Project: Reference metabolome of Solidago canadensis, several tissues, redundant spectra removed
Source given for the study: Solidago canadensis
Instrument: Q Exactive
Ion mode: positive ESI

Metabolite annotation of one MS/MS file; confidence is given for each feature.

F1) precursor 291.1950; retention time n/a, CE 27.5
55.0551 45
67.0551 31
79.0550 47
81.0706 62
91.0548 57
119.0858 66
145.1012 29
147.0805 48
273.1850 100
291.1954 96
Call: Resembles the [M+H]+ spectrum of FA 18:4;O (m/z 293.2111); the precursor differs by -H2. That gives C18H26O3 ([M+H]+). Suggests two fewer hydrogens (one more ring or double bond). Treat the relationship as a lead only.
Assigned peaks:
- 55.0551 = C4H7+
- 67.0551 = C5H7+
- 79.0550 = C6H7+
- 81.0706 = C6H9+
- 91.0548 = C7H7+
- 119.0858 = C9H11+
- 145.1012 = C11H13+
- 147.0805 = C10H11O+
- 273.1850 = C18H25O2+ (H2O lost)
- 291.1954 = C18H27O3+ (precursor)

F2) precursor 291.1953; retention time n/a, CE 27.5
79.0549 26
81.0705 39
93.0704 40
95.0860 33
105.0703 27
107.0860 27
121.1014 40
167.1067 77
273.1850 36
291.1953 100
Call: Composition C18H27O3+; not identified further. Confidence 1.00.
Assigned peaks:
- 79.0549 = C6H7+
- 81.0705 = C6H9+
- 93.0704 = C7H9+
- 95.0860 = C7H11+
- 105.0703 = C8H9+
- 107.0860 = C8H11+
- 121.1014 = C9H13+
- 167.1067 = C10H15O2+
- 273.1850 = C18H25O2+ (H2O lost)
- 291.1953 = C18H27O3+ (precursor)

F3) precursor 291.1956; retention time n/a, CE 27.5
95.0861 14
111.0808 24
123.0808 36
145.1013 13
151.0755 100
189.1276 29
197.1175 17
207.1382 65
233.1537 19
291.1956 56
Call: Composition C18H27O3+; not identified further. Confidence 0.99.
Assigned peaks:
- 95.0861 = C7H11+
- 111.0808 = C7H11O+
- 123.0808 = C8H11O+
- 145.1013 = C11H13+
- 151.0755 = C9H11O2+
- 189.1276 = C13H17O+
- 197.1175 = C11H17O3+ (C7H10 lost)
- 207.1382 = C13H19O2+ (C5H8O lost)
- 233.1537 = C15H21O2+ (C3H6O lost)
- 291.1956 = C18H27O3+ (precursor)

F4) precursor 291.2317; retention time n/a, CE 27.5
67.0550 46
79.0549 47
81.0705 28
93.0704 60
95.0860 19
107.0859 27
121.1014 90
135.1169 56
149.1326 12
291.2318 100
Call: Composition C19H31O2+; not identified further. Class: Fatty Acyls. Confidence 1.00.
Assigned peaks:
- 67.0550 = C5H7+
- 79.0549 = C6H7+
- 81.0705 = C6H9+
- 93.0704 = C7H9+
- 95.0860 = C7H11+
- 107.0859 = C8H11+
- 121.1014 = C9H13+
- 135.1169 = C10H15+
- 149.1326 = C11H17+
- 291.2318 = C19H31O2+ (precursor)

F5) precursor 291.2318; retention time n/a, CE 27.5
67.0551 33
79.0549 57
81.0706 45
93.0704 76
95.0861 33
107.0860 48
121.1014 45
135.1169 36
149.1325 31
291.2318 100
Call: Composition C19H31O2+; not identified further. Class: Fatty Acyls. Confidence 1.00.
Assigned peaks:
- 67.0551 = C5H7+
- 79.0549 = C6H7+
- 81.0706 = C6H9+
- 93.0704 = C7H9+
- 95.0861 = C7H11+
- 107.0860 = C8H11+
- 121.1014 = C9H13+
- 135.1169 = C10H15+
- 149.1325 = C11H17+
- 291.2318 = C19H31O2+ (precursor)

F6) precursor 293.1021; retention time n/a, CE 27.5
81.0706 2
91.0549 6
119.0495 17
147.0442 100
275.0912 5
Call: Composition C15H17O6+; not identified further. Class: Cinnamic acids and derivatives. Confidence 0.99.
Assigned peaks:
- 91.0549 = C7H7+
- 119.0495 = C8H7O+
- 147.0442 = C9H7O2+
- 275.0912 = C15H15O5+ (H2O lost)

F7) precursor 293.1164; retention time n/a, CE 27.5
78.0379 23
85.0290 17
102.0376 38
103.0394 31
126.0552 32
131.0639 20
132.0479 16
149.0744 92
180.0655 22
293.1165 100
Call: Composition C11H21N2O5S+; not identified further. Confidence 0.91.
Assigned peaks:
- 78.0379 = C2H8NS+
- 85.0290 = C4H5O2+
- 102.0376 = C4H8NS+
- 103.0394 = C4H7O3+
- 126.0552 = C6H8NO2+
- 131.0639 = C5H11N2S+
- 132.0479 = C5H10NOS+
- 149.0744 = C5H13N2OS+
- 180.0655 = C9H10NO3+
- 293.1165 = C11H21N2O5S+ (precursor)

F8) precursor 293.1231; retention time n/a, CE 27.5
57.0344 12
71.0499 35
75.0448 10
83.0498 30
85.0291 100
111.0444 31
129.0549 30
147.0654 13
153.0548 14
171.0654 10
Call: Composition C12H21O8+; not identified further. Confidence 1.00.
Assigned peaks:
- 57.0344 = C3H5O+
- 71.0499 = C4H7O+
- 75.0448 = C3H7O2+
- 83.0498 = C5H7O+
- 85.0291 = C4H5O2+
- 111.0444 = C6H7O2+
- 129.0549 = C6H9O3+
- 147.0654 = C6H11O4+
- 153.0548 = C8H9O3+
- 171.0654 = C8H11O4+

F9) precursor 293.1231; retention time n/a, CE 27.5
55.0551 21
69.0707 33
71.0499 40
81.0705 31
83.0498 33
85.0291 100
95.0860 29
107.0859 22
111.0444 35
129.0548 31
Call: Composition C12H21O8+; not identified further. Confidence 0.99.
Assigned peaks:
- 55.0551 = C4H7+
- 69.0707 = C5H9+
- 71.0499 = C4H7O+
- 81.0705 = C6H9+
- 83.0498 = C5H7O+
- 85.0291 = C4H5O2+
- 95.0860 = C7H11+
- 107.0859 = C8H11+
- 111.0444 = C6H7O2+
- 129.0548 = C6H9O3+

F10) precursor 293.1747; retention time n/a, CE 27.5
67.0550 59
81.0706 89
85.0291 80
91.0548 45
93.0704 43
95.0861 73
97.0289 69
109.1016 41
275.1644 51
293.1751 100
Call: Composition C17H25O4+; not identified further. Confidence 0.99.
Assigned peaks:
- 67.0550 = C5H7+
- 81.0706 = C6H9+
- 85.0291 = C4H5O2+
- 91.0548 = C7H7+
- 93.0704 = C7H9+
- 95.0861 = C7H11+
- 97.0289 = C5H5O2+
- 109.1016 = C8H13+
- 275.1644 = C17H23O3+ (H2O lost)
- 293.1751 = C17H25O4+ (precursor)

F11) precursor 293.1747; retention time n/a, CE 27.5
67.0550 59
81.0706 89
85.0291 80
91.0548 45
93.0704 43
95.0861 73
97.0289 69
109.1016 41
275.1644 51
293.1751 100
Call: Composition C17H25O4+; not identified further. Confidence 0.99.
Assigned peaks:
- 67.0550 = C5H7+
- 81.0706 = C6H9+
- 85.0291 = C4H5O2+
- 91.0548 = C7H7+
- 93.0704 = C7H9+
- 95.0861 = C7H11+
- 97.0289 = C5H5O2+
- 109.1016 = C8H13+
- 275.1644 = C17H23O3+ (H2O lost)
- 293.1751 = C17H25O4+ (precursor)

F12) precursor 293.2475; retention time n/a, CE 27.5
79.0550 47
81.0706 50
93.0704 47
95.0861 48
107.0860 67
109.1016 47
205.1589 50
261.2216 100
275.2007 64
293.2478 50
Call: Composition C19H33O2+; not identified further. Class: Fatty Acyls. Confidence 1.00.
Assigned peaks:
- 79.0550 = C6H7+
- 81.0706 = C6H9+
- 93.0704 = C7H9+
- 95.0861 = C7H11+
- 107.0860 = C8H11+
- 109.1016 = C8H13+
- 205.1589 = C14H21O+ (C5H12O lost)
- 261.2216 = C18H29O+ (CH4O lost)
- 293.2478 = C19H33O2+ (precursor)

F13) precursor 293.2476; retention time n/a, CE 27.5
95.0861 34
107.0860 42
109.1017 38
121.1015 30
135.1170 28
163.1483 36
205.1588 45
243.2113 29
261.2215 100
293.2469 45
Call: Composition C19H33O2+; not identified further. Class: Fatty Acyls. Confidence 1.00.
Assigned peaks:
- 95.0861 = C7H11+
- 107.0860 = C8H11+
- 109.1017 = C8H13+
- 121.1015 = C9H13+
- 135.1170 = C10H15+
- 163.1483 = C12H19+
- 205.1588 = C14H21O+ (C5H12O lost)
- 243.2113 = C18H27+ (CH6O2 lost)
- 261.2215 = C18H29O+ (CH4O lost)
- 293.2469 = C19H33O2+ (precursor)

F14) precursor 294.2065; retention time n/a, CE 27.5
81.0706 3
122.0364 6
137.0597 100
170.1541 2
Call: Composition C17H28NO3+; not identified further. Class: Phenols. Confidence 1.00.
Assigned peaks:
- 137.0597 = C8H9O2+

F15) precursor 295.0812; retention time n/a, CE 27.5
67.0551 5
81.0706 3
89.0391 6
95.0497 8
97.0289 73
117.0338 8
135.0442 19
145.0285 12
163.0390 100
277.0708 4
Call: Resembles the [M+H-H2O]+ spectrum of Chlorogenic Acid (O=C(C=Cc1ccc(O)c(O)c1)OC1CC(O)(C(=O)O)CC(O)C1O, m/z 337.0918); the precursor differs by -C2H2O. Ion formula C14H15O7+. The link is tentative.
Assigned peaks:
- 67.0551 = C5H7+
- 89.0391 = C7H5+
- 95.0497 = C6H7O+
- 97.0289 = C5H5O2+
- 117.0338 = C8H5O+
- 135.0442 = C8H7O2+
- 145.0285 = C9H5O2+
- 163.0390 = C9H7O3+

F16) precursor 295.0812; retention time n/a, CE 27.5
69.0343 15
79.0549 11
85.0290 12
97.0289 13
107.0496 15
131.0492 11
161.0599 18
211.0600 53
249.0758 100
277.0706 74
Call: Composition C14H15O7+; not identified further. Confidence 0.95.
Assigned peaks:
- 69.0343 = C4H5O+
- 79.0549 = C6H7+
- 85.0290 = C4H5O2+
- 97.0289 = C5H5O2+
- 107.0496 = C7H7O+
- 131.0492 = C9H7O+
- 161.0599 = C10H9O2+
- 211.0600 = C10H11O5+ (C4H4O2 lost)
- 249.0758 = C13H13O5+ (CH2O2 lost)
- 277.0706 = C14H13O6+ (H2O lost)

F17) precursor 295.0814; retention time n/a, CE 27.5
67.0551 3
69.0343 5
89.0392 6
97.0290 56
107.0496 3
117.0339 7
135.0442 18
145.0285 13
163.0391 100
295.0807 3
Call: Level 3: related to the [M+H-H2O]+ ion of Chlorogenic Acid, O=C(C=Cc1ccc(O)c(O)c1)OC1CC(O)(C(=O)O)CC(O)C1O, with -C2H2O (-42.0106 Da). That gives C14H15O7+. The formula is firmer than the structure.
Assigned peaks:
- 67.0551 = C5H7+
- 69.0343 = C4H5O+
- 89.0392 = C7H5+
- 97.0290 = C5H5O2+
- 117.0339 = C8H5O+
- 135.0442 = C8H7O2+
- 145.0285 = C9H5O2+
- 163.0391 = C9H7O3+
- 295.0807 = C14H15O7+ (precursor)

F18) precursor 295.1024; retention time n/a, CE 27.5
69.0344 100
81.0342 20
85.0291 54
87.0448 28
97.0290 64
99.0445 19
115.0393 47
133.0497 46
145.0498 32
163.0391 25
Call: Composition C11H19O9+; not identified further. Confidence 1.00.
Assigned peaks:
- 69.0344 = C4H5O+
- 81.0342 = C5H5O+
- 85.0291 = C4H5O2+
- 87.0448 = C4H7O2+
- 97.0290 = C5H5O2+
- 99.0445 = C5H7O2+
- 115.0393 = C5H7O3+
- 133.0497 = C5H9O4+
- 145.0498 = C6H9O4+
- 163.0391 = C9H7O3+

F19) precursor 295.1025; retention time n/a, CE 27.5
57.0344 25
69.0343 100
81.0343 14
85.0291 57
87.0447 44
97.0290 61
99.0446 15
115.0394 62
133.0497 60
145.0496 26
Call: Composition C11H19O9+; not identified further. Confidence 1.00.
Assigned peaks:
- 57.0344 = C3H5O+
- 69.0343 = C4H5O+
- 81.0343 = C5H5O+
- 85.0291 = C4H5O2+
- 87.0447 = C4H7O2+
- 97.0290 = C5H5O2+
- 99.0446 = C5H7O2+
- 115.0394 = C5H7O3+
- 133.0497 = C5H9O4+
- 145.0496 = C6H9O4+

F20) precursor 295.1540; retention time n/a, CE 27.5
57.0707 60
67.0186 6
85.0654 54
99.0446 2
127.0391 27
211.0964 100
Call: C16H23O5+; most likely C16H22O5 as [M+H]+. No structure assigned. Confidence 0.93.
Candidates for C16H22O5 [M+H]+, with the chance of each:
- CC(C)CC(=O)Oc1cc(O)cc(OC(=O)CC(C)C)c1 (in silico): 0.19
- CCCCC(=O)Oc1cc(O)cc(OC(=O)CCCC)c1 (in silico): 0.03
- not listed: 0.78
Assigned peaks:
- 57.0707 = C4H9+
- 67.0186 = C4H3O+
- 85.0654 = C5H9O+
- 127.0391 = C6H7O3+
- 211.0964 = C11H15O4+ (C5H8O lost)
